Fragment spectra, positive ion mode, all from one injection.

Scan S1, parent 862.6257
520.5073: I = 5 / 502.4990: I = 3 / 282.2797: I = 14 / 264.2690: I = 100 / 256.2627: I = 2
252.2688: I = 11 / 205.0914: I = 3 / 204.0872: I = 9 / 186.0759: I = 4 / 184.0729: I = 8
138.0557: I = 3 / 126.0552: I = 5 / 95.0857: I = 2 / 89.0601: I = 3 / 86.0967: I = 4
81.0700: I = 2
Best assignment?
[M+H]+ of C46H87NO13. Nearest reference: Hex2Cer 18:1;O2/16:0; the fit is partial. tR 13.7 min.
Peaks: m/z 95.0857 C7H11+ | m/z 252.2688 C17H34N+ | m/z 264.2690 C18H34N+ | m/z 282.2797 C18H36NO+ | m/z 502.4990 C34H64NO+

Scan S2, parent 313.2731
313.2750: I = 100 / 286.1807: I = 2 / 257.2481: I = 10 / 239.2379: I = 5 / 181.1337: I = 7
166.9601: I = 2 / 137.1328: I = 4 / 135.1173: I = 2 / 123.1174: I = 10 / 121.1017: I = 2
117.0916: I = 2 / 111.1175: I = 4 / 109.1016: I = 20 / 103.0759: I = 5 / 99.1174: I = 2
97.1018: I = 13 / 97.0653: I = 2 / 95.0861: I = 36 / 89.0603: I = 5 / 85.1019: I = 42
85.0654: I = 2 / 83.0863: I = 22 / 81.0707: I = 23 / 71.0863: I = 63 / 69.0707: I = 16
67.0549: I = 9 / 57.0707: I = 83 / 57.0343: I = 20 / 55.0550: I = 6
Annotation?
Composition C19H37O3+; not identified further. Estimated probability 1.00. tR 13.7 min.
Peaks: m/z 55.0550 C4H7+ | m/z 57.0343 C3H5O+ | m/z 57.0707 C4H9+ | m/z 67.0549 C5H7+ | m/z 69.0707 C5H9+ | m/z 71.0863 C5H11+ | m/z 81.0707 C6H9+ | m/z 83.0863 C6H11+ | m/z 85.1019 C6H13+ | m/z 95.0861 C7H11+ | m/z 97.1018 C7H13+ | m/z 103.0759 C5H11O2+ | m/z 109.1016 C8H13+ | m/z 111.1175 C8H15+ | m/z 123.1174 C9H15+ | m/z 137.1328 C10H17+ | m/z 239.2379 C16H31O+ | m/z 257.2481 C16H33O2+ | m/z 313.2750 C19H37O3+ precursor

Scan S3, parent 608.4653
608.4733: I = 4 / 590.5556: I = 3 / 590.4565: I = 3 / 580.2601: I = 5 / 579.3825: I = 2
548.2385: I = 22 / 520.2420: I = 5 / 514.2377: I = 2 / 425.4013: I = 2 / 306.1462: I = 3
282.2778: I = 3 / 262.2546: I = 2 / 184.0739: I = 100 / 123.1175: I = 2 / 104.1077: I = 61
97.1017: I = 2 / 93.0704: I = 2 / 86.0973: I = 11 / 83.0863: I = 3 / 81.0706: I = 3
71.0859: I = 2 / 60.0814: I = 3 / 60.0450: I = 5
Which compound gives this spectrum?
lysophosphatidylcholine; LPC 24:0; C32H66NO7P; [M+H]+. tR 13.7 min.
Peaks: m/z 60.0450 C2H6NO+ | m/z 86.0973 C5H12N+ | m/z 104.1077 C5H14NO+ | m/z 184.0739 C5H15NO4P+ | m/z 608.4733 C32H67NO7P+ precursor

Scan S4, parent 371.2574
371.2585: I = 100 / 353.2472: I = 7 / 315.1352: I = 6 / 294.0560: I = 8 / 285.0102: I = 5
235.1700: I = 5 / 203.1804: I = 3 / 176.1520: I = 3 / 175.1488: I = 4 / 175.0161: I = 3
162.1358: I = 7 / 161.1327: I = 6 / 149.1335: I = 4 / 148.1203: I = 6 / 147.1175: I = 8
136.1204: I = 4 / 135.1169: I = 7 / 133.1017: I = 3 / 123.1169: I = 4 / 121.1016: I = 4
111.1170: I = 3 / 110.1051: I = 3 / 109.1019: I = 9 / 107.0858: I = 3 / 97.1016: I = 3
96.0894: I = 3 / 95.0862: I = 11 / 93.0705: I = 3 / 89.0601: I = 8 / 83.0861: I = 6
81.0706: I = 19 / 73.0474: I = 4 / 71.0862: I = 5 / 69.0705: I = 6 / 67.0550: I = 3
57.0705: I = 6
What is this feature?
Composition C24H35O3+; not identified further. Estimated probability 0.97. tR 13.7 min.
Peaks: m/z 57.0705 C4H9+ | m/z 67.0550 C5H7+ | m/z 69.0705 C5H9+ | m/z 71.0862 C5H11+ | m/z 81.0706 C6H9+ | m/z 83.0861 C6H11+ | m/z 93.0705 C7H9+ | m/z 95.0862 C7H11+ | m/z 97.1016 C7H13+ | m/z 107.0858 C8H11+ | m/z 109.1019 C8H13+ | m/z 111.1170 C8H15+ | m/z 121.1016 C9H13+ | m/z 123.1169 C9H15+ | m/z 133.1017 C10H13+ | m/z 135.1169 C10H15+ | m/z 147.1175 C11H15+ | m/z 149.1335 C11H17+ | m/z 161.1327 C12H17+ | m/z 175.1488 C13H19+ | m/z 203.1804 C15H23+ | m/z 235.1700 C15H23O2+ | m/z 371.2585 C24H35O3+ precursor

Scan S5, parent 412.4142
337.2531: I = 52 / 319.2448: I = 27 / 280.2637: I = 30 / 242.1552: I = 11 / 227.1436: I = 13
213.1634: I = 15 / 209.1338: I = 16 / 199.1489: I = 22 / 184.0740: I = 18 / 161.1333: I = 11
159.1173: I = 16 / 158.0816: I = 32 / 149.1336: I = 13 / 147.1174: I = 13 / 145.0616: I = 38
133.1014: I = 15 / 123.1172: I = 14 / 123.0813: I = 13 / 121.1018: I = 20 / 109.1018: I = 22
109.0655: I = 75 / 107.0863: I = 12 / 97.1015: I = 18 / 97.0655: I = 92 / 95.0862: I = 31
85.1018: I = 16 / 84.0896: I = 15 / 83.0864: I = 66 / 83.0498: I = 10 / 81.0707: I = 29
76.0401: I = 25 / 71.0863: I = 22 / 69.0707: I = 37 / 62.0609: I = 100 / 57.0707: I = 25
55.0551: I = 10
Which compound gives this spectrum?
NAE 24:0, C26H53NO2, [M+H]+; N-acylethanolamine by its class-specific fragments. tR 13.7 min.
Peaks: m/z 55.0551 C4H7+ | m/z 57.0707 C4H9+ | m/z 62.0609 C2H8NO+ | m/z 69.0707 C5H9+ | m/z 71.0863 C5H11+ | m/z 76.0401 C2H6NO2+ | m/z 81.0707 C6H9+ | m/z 83.0498 C5H7O+ | m/z 83.0864 C6H11+ | m/z 85.1018 C6H13+ | m/z 95.0862 C7H11+ | m/z 97.0655 C6H9O+ | m/z 97.1015 C7H13+ | m/z 107.0863 C8H11+ | m/z 109.0655 C7H9O+ | m/z 109.1018 C8H13+ | m/z 121.1018 C9H13+ | m/z 123.0813 C8H11O+ | m/z 123.1172 C9H15+ | m/z 133.1014 C10H13+ | m/z 147.1174 C11H15+ | m/z 149.1336 C11H17+ | m/z 161.1333 C12H17+

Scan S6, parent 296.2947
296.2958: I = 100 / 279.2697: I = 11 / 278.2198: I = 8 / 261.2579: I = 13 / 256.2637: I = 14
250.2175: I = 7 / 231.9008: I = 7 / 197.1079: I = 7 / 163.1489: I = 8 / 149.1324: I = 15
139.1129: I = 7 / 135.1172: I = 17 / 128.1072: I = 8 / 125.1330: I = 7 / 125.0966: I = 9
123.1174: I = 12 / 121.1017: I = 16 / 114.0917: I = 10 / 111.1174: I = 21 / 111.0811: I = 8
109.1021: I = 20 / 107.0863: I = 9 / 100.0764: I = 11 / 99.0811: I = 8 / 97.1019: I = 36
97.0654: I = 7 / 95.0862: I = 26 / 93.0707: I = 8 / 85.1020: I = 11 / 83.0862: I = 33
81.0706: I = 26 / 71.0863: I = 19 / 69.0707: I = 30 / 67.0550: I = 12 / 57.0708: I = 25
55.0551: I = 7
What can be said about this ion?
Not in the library, but it fragments like FA 22:1 amide offset by -42.0470 = -C3H6. That gives C19H37NO ([M+H]+). Likely change: C3H6 fewer (shorter chain). The link is tentative. tR 13.7 min.
Peaks: m/z 55.0551 C4H7+ | m/z 57.0708 C4H9+ | m/z 67.0550 C5H7+ | m/z 69.0707 C5H9+ | m/z 71.0863 C5H11+ | m/z 81.0706 C6H9+ | m/z 83.0862 C6H11+ | m/z 85.1020 C6H13+ | m/z 93.0707 C7H9+ | m/z 95.0862 C7H11+ | m/z 97.0654 C6H9O+ | m/z 97.1019 C7H13+ | m/z 100.0764 C5H10NO+ | m/z 107.0863 C8H11+ | m/z 109.1021 C8H13+ | m/z 111.0811 C7H11O+ | m/z 111.1174 C8H15+ | m/z 114.0917 C6H12NO+ | m/z 121.1017 C9H13+ | m/z 123.1174 C9H15+ | m/z 125.0966 C8H13O+ | m/z 125.1330 C9H17+ | m/z 128.1072 C7H14NO+ | m/z 135.1172 C10H15+ | m/z 139.1129 C9H15O+ | m/z 149.1324 C11H17+ | m/z 261.2579 C19H33+ | m/z 279.2697 C19H35O+ | m/z 296.2958 C19H38NO+ precursor

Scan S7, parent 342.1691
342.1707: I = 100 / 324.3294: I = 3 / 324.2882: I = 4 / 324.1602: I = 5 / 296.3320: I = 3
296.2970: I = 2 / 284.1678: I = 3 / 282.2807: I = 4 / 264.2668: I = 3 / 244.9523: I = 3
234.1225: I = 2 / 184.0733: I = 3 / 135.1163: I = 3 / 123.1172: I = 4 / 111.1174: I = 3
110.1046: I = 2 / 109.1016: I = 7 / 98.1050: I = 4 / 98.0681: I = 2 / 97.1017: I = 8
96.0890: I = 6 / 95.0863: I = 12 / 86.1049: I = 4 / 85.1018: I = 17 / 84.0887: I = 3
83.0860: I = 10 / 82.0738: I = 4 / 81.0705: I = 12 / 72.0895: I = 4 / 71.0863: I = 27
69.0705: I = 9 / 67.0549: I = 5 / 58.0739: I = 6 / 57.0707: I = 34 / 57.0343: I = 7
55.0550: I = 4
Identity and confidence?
Ion formula probably C20H24NO4+. Estimated probability 0.81. tR 13.7 min.
Peaks: m/z 55.0550 C4H7+ | m/z 57.0343 C3H5O+ | m/z 57.0707 C4H9+ | m/z 67.0549 C5H7+ | m/z 69.0705 C5H9+ | m/z 71.0863 C5H11+ | m/z 81.0705 C6H9+ | m/z 83.0860 C6H11+ | m/z 85.1018 C6H13+ | m/z 95.0863 C7H11+ | m/z 97.1017 C7H13+ | m/z 109.1016 C8H13+ | m/z 111.1174 C8H15+ | m/z 123.1172 C9H15+ | m/z 324.1602 C20H22NO3+ | m/z 342.1707 C20H24NO4+ precursor

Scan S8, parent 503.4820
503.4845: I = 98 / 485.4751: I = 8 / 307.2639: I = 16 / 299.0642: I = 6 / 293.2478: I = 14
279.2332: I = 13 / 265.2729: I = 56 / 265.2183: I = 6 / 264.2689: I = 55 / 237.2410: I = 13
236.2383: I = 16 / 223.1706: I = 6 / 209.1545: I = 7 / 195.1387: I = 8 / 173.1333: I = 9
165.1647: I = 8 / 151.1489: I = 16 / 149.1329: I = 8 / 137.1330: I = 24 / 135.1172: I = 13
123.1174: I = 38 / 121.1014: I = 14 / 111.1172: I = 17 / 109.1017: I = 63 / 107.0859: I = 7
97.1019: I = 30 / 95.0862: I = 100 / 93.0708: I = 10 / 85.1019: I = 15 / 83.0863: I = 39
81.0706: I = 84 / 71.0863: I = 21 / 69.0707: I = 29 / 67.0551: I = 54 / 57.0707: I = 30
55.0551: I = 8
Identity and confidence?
Ion formula probably C34H63O2+. Estimated probability 0.83. tR 13.7 min.
Peaks: m/z 55.0551 C4H7+ | m/z 57.0707 C4H9+ | m/z 67.0551 C5H7+ | m/z 69.0707 C5H9+ | m/z 71.0863 C5H11+ | m/z 81.0706 C6H9+ | m/z 83.0863 C6H11+ | m/z 85.1019 C6H13+ | m/z 93.0708 C7H9+ | m/z 95.0862 C7H11+ | m/z 97.1019 C7H13+ | m/z 107.0859 C8H11+ | m/z 109.1017 C8H13+ | m/z 111.1172 C8H15+ | m/z 121.1014 C9H13+ | m/z 123.1174 C9H15+ | m/z 135.1172 C10H15+ | m/z 137.1330 C10H17+ | m/z 149.1329 C11H17+ | m/z 151.1489 C11H19+ | m/z 165.1647 C12H21+ | m/z 173.1333 C13H17+ | m/z 195.1387 C12H19O2+ | m/z 209.1545 C13H21O2+ | m/z 223.1706 C14H23O2+ | m/z 265.2183 C17H29O2+ | m/z 279.2332 C18H31O2+ | m/z 293.2478 C19H33O2+ | m/z 307.2639 C20H35O2+ | m/z 485.4751 C34H61O+ | m/z 503.4845 C34H63O2+ precursor

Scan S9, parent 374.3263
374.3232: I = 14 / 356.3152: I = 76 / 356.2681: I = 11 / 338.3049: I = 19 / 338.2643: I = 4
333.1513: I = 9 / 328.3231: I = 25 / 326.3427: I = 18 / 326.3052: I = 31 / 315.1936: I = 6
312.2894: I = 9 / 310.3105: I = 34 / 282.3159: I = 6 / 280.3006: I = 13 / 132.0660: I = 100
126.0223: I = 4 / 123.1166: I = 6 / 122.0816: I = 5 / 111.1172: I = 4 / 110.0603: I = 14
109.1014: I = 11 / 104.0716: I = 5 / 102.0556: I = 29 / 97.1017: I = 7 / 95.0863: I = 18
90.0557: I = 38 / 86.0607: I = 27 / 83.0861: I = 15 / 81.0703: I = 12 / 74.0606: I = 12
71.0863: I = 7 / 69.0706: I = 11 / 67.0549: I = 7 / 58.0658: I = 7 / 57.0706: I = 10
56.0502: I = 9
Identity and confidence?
Likely formula C21H43NO4 ([M+H]+, ion C21H44NO4+). Estimated probability 0.97. tR 13.7 min.
Peaks: m/z 56.0502 C3H6N+ | m/z 57.0706 C4H9+ | m/z 58.0658 C3H8N+ | m/z 67.0549 C5H7+ | m/z 69.0706 C5H9+ | m/z 71.0863 C5H11+ | m/z 74.0606 C3H8NO+ | m/z 81.0703 C6H9+ | m/z 83.0861 C6H11+ | m/z 86.0607 C4H8NO+ | m/z 90.0557 C3H8NO2+ | m/z 95.0863 C7H11+ | m/z 97.1017 C7H13+ | m/z 102.0556 C4H8NO2+ | m/z 104.0716 C4H10NO2+ | m/z 109.1014 C8H13+ | m/z 110.0603 C6H8NO+ | m/z 111.1172 C8H15+ | m/z 122.0816 C4H12NO3+ | m/z 123.1166 C9H15+ | m/z 132.0660 C5H10NO3+ | m/z 280.3006 C19H38N+ | m/z 282.3159 C19H40N+ | m/z 328.3231 C20H42NO2+
Structure candidates for C21H43NO4 [M+H]+, most likely first: CCCCCCCCCCCCCCCC(O)C(CO)NC(C)C(=O)O (in silico) (0.20) | none of these (0.80)

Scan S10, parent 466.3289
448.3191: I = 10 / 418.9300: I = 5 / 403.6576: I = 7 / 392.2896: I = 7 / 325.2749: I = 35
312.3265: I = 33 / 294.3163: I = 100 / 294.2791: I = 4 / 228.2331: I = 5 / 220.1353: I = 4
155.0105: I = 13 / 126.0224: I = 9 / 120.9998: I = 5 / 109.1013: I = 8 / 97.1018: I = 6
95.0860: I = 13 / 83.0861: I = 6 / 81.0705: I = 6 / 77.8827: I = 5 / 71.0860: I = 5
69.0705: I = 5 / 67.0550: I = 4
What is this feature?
Likely formula C23H48NO6P ([M+H]+, ion C23H49NO6P+). Estimated probability 0.98. tR 13.7 min.
Peaks: m/z 69.0705 C5H9+ | m/z 71.0860 C5H11+ | m/z 81.0705 C6H9+ | m/z 83.0861 C6H11+ | m/z 95.0860 C7H11+ | m/z 97.1018 C7H13+ | m/z 109.1013 C8H13+ | m/z 155.0105 C3H8O5P+ | m/z 228.2331 C14H30NO+ | m/z 294.3163 C20H40N+ | m/z 312.3265 C20H42NO+ | m/z 325.2749 C20H37O3+ | m/z 448.3191 C23H47NO5P+

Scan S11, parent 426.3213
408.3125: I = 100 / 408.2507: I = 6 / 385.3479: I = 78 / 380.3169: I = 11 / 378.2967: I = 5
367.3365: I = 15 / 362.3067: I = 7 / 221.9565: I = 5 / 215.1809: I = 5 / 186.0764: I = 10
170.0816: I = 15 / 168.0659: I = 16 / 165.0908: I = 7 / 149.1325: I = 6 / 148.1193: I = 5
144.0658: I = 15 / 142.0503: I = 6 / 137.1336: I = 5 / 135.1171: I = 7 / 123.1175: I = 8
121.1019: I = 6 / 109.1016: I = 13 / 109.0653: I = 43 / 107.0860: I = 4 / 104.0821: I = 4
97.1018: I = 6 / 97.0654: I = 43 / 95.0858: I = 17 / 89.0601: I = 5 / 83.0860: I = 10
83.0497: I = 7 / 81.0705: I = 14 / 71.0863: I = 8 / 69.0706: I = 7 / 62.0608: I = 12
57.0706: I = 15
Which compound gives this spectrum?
Composition C24H44NO5+; not identified further. Estimated probability 0.98. tR 13.8 min.
Peaks: m/z 57.0706 C4H9+ | m/z 62.0608 C2H8NO+ | m/z 69.0706 C5H9+ | m/z 71.0863 C5H11+ | m/z 81.0705 C6H9+ | m/z 83.0497 C5H7O+ | m/z 83.0860 C6H11+ | m/z 95.0858 C7H11+ | m/z 97.0654 C6H9O+ | m/z 97.1018 C7H13+ | m/z 107.0860 C8H11+ | m/z 109.0653 C7H9O+ | m/z 109.1016 C8H13+ | m/z 121.1019 C9H13+ | m/z 123.1175 C9H15+ | m/z 135.1171 C10H15+ | m/z 137.1336 C10H17+ | m/z 142.0503 C6H8NO3+ | m/z 144.0658 C6H10NO3+ | m/z 149.1325 C11H17+ | m/z 165.0908 C10H13O2+ | m/z 168.0659 C8H10NO3+ | m/z 170.0816 C8H12NO3+ | m/z 186.0764 C8H12NO4+ | m/z 215.1809 C16H23+ | m/z 362.3067 C23H40NO2+ | m/z 380.3169 C23H42NO3+ | m/z 408.3125 C24H42NO4+

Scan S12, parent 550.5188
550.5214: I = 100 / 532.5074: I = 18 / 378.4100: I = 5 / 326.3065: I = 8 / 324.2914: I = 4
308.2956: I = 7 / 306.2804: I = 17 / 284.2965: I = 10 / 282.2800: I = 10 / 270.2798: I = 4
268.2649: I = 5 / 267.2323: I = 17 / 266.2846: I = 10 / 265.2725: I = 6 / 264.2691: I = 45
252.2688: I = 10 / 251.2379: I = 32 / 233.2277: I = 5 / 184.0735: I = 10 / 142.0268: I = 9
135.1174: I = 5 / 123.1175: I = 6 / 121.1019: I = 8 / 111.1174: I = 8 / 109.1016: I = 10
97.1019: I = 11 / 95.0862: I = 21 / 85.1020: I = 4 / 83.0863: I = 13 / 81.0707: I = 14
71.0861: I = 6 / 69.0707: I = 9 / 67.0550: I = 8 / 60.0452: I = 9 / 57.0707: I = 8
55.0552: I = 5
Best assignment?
ceramide; Cer 18:1;O2/17:1; C35H67NO3; [M+H]+. tR 13.8 min.
Peaks: m/z 55.0552 C4H7+ | m/z 57.0707 C4H9+ | m/z 60.0452 C2H6NO+ | m/z 67.0550 C5H7+ | m/z 69.0707 C5H9+ | m/z 71.0861 C5H11+ | m/z 81.0707 C6H9+ | m/z 83.0863 C6H11+ | m/z 85.1020 C6H13+ | m/z 95.0862 C7H11+ | m/z 97.1019 C7H13+ | m/z 109.1016 C8H13+ | m/z 111.1174 C8H15+ | m/z 121.1019 C9H13+ | m/z 123.1175 C9H15+ | m/z 135.1174 C10H15+ | m/z 233.2277 C17H29+ | m/z 251.2379 C17H31O+ | m/z 252.2688 C17H34N+ | m/z 264.2691 C18H34N+ | m/z 266.2846 C18H36N+ | m/z 267.2323 C17H31O2+ | m/z 268.2649 C17H34NO+ | m/z 270.2798 C17H36NO+ | m/z 282.2800 C18H36NO+ | m/z 284.2965 C18H38NO+ | m/z 306.2804 C20H36NO+ | m/z 308.2956 C20H38NO+ | m/z 324.2914 C20H38NO2+ | m/z 326.3065 C20H40NO2+ | m/z 378.4100 C26H52N+ | m/z 550.5214 C35H68NO3+ precursor

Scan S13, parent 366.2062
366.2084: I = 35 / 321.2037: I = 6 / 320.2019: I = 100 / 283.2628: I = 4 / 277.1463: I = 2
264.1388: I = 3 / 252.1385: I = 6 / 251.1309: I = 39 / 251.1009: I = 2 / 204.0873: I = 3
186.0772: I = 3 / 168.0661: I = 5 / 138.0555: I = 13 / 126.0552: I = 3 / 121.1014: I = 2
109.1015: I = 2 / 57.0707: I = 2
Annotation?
Likely formula C23H27NO3 ([M+H]+, ion C23H28NO3+). Estimated probability 0.85. tR 13.8 min.
Peaks: m/z 138.0555 C7H8NO2+ | m/z 168.0661 C8H10NO3+ | m/z 251.1309 C17H17NO+• | m/z 252.1385 C17H18NO+ | m/z 320.2019 C22H26NO+ | m/z 366.2084 C23H28NO3+ precursor

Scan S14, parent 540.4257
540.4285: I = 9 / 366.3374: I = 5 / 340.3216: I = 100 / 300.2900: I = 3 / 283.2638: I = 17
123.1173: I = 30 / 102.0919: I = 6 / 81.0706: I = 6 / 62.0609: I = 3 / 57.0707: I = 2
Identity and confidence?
Composition C31H58NO6+; not identified further. Likely class: Fatty Acyls. Estimated probability 0.99. tR 13.8 min.
Peaks: m/z 81.0706 C6H9+ | m/z 102.0919 C5H12NO+ | m/z 123.1173 C9H15+ | m/z 283.2638 C18H35O2+ | m/z 340.3216 C21H42NO2+ | m/z 366.3374 C23H44NO2+ | m/z 540.4285 C31H58NO6+ precursor

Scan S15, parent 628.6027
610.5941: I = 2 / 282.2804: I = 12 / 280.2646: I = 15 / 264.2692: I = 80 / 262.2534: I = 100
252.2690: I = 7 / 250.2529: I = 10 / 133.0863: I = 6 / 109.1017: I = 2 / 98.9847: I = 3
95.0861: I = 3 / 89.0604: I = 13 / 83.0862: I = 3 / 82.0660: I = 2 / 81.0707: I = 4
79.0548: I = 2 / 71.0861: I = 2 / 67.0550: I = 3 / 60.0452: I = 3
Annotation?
Fragments are those of a ceramide. Mass fits Cer 42:3;O2, C42H79NO3, as [M+H-H2O]+. tR 13.8 min.
Peaks: m/z 252.2690 C17H34N+ | m/z 262.2534 C18H32N+ | m/z 264.2692 C18H34N+ | m/z 280.2646 C18H34NO+ | m/z 282.2804 C18H36NO+

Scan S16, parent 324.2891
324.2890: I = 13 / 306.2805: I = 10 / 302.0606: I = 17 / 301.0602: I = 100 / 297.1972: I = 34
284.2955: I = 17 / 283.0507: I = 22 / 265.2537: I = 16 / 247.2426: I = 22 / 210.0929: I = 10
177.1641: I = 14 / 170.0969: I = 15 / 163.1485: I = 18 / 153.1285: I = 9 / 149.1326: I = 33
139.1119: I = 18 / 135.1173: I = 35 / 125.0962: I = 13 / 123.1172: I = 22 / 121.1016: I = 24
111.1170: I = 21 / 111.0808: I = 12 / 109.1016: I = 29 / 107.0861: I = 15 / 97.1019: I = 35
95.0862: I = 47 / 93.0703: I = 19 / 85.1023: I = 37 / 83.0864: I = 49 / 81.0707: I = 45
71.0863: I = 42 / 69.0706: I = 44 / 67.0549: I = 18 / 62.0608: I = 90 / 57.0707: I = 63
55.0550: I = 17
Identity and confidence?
Fragments are those of a N-acylethanolamine. Mass fits NAE 18:2, C20H37NO2, as [M+H]+. tR 13.8 min.
Peaks: m/z 55.0550 C4H7+ | m/z 57.0707 C4H9+ | m/z 62.0608 C2H8NO+ | m/z 67.0549 C5H7+ | m/z 69.0706 C5H9+ | m/z 71.0863 C5H11+ | m/z 81.0707 C6H9+ | m/z 83.0864 C6H11+ | m/z 85.1023 C6H13+ | m/z 93.0703 C7H9+ | m/z 95.0862 C7H11+ | m/z 97.1019 C7H13+ | m/z 107.0861 C8H11+ | m/z 109.1016 C8H13+ | m/z 111.0808 C7H11O+ | m/z 111.1170 C8H15+ | m/z 121.1016 C9H13+ | m/z 123.1172 C9H15+ | m/z 125.0962 C8H13O+ | m/z 135.1173 C10H15+ | m/z 139.1119 C9H15O+ | m/z 149.1326 C11H17+ | m/z 153.1285 C10H17O+ | m/z 163.1485 C12H19+ | m/z 177.1641 C13H21+ | m/z 247.2426 C18H31+ | m/z 265.2537 C18H33O+ | m/z 306.2805 C20H36NO+ | m/z 324.2890 C20H38NO2+ precursor

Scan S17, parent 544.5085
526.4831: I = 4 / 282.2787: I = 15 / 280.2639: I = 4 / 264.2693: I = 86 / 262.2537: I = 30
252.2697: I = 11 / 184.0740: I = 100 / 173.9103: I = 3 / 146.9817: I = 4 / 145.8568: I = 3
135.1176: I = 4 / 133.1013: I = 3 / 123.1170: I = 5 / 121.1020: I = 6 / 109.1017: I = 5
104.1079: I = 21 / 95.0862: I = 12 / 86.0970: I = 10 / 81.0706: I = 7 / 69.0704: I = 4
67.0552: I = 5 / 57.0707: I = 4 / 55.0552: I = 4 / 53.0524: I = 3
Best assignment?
[M+H-H2O]+ of Cer 36:3;O2, C36H67NO3 (rule-based lipid annotation). tR 13.8 min.
Peaks: m/z 67.0552 C5H7+ | m/z 81.0706 C6H9+ | m/z 95.0862 C7H11+ | m/z 109.1017 C8H13+ | m/z 121.1020 C9H13+ | m/z 123.1170 C9H15+ | m/z 252.2697 C17H34N+ | m/z 262.2537 C18H32N+ | m/z 264.2693 C18H34N+ | m/z 280.2639 C18H34NO+

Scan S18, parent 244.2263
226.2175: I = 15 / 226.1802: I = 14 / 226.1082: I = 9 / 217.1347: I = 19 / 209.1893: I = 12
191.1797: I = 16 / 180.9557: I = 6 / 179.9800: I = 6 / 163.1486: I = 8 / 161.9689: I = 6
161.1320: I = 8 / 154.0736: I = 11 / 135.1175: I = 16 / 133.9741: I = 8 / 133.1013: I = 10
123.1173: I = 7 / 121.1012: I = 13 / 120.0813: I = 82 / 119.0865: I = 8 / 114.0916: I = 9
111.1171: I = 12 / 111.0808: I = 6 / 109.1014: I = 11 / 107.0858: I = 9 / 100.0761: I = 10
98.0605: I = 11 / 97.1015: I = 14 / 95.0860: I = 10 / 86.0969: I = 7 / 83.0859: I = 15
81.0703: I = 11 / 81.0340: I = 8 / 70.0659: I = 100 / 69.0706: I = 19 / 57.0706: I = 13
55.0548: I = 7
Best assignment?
Composition C14H30NO2+; not identified further. Estimated probability 1.00. tR 13.8 min.
Peaks: m/z 55.0548 C4H7+ | m/z 57.0706 C4H9+ | m/z 69.0706 C5H9+ | m/z 81.0340 C5H5O+ | m/z 81.0703 C6H9+ | m/z 83.0859 C6H11+ | m/z 95.0860 C7H11+ | m/z 97.1015 C7H13+ | m/z 107.0858 C8H11+ | m/z 109.1014 C8H13+ | m/z 111.0808 C7H11O+ | m/z 111.1171 C8H15+ | m/z 119.0865 C9H11+ | m/z 121.1012 C9H13+ | m/z 123.1173 C9H15+ | m/z 133.1013 C10H13+ | m/z 163.1486 C12H19+ | m/z 191.1797 C14H23+ | m/z 226.2175 C14H28NO+

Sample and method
Source given for the study: cereal vinegar sediment (food)
Instrument: Q Exactive HF-X
Method: positive mode, HSS T3, Q Exactive HF-X
Material: cereal vinegar sediment
Extract: 80% methanol
Dataset: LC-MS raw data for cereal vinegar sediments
